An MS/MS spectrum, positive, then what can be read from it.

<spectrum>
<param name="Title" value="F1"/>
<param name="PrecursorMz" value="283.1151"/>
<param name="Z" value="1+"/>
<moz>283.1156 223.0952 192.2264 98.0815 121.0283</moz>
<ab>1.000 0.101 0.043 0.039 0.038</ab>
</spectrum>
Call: Ion formula C12H20NaO6+; adduct and structure open. (p = 0.95). Observed at 42 s.
Peak formulas, by exact mass: 121.0283 = C7H5O2+ (loss of C5H15NaO4) | 223.0952 = C10H16NaO4+ (loss of C2H4O2) | 283.1156 = C12H20NaO6+ precursor

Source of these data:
Organism: Homo sapiens
Mass spectrometer: Q Exactive
Material: skin swab
Study: Pharm vs Control Skin study
MassIVE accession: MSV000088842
